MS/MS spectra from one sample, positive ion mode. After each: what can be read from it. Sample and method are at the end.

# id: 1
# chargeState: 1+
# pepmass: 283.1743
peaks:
(45.0335; 100) [C2H5O+]
(46.0372; 6)
(83.0857; 4) [C6H11+]
(89.0604; 55) [C4H9O2+ loss of C8H18O5]
(95.0854; 4)
(109.1005; 5) [C8H13+ loss of C4H14O7]
(123.1174; 4)
(133.0835; 14)
(177.0890; 3)
(195.1209; 2)
Interpretation: Hexaethylene glycol, OCCOCCOCCOCCOCCOCCO or a close isomer (C12H26O7, [M+H]+). Class: Organooxygen compounds. (p = 0.94). Retention time: 6817 s.
Ranked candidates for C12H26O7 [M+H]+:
- Hexaethylene glycol, OCCOCCOCCOCCOCCOCCO: 0.48
- none of these: 0.52

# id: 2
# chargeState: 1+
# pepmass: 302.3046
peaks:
(44.0501; 11) [C2H6N+]
(45.0338; 3) [C2H5O+]
(88.0764; 3) [C4H10NO+]
(102.0915; 8) [C5H12NO+]
(104.0698; 7) [C4H10NO2+ loss of C14H30]
(106.0852; 17) [C4H12NO2+ loss of C14H28]
(196.1272; 2)
(254.2775; 2)
(284.2834; 2)
(302.3047; 100) [precursor]
Interpretation: Composition C18H40NO2+; not identified further. (p = 1.00). Retention time: 6815 s.
Ranked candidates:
- stearic acid, CCCCCCCCCCCCCCCCCC(=O)O as [M+NH4]+: 0.30
- 2,2'-(Tetradecylimino)diethanol, CCCCCCCCCCCCCCN(CCO)CCO as [M+H]+: 0.05
- Methyl heptadecanoate, CCCCCCCCCCCCCCCCC(=O)OC as [M+NH4]+: 0.04
- none of these: 0.61

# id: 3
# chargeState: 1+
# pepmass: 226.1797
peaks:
(55.0535; 54) [C4H7+ loss of C9H17NO2]
(67.0531; 35) [C5H7+ loss of C8H17NO2]
(69.0711; 65)
(91.0537; 47) [C7H7+ loss of C6H17NO2]
(95.0854; 87) [C7H11+ loss of C6H13NO2]
(97.0639; 43) [C6H9O+ loss of C7H15NO]
(109.1016; 61) [C8H13+ loss of C5H11NO2]
(111.0775; 36)
(121.1013; 91) [C9H13+ loss of C4H11NO2]
(226.1788; 100) [precursor]
Interpretation: Composition C13H24NO2+; not identified further. (p = 0.99). Retention time: 6815 s.
Ranked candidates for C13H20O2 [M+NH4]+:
- CC(=O)C=CC12OC1(C)CCCC2(C)C: 0.07
- CC(=O)C=CC12OC(CC1C)CC2(C)C: 0.03
- none of these: 0.90

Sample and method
Organism or sample type: Homo sapiens
Acquired on: 6545 Q-TOF LC/MS
Study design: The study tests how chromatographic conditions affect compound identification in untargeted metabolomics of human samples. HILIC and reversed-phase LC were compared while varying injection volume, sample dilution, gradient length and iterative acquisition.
Dose: 2 uL injection
Data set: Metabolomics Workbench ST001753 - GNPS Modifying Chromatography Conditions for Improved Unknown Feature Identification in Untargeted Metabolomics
Tags: GNPS
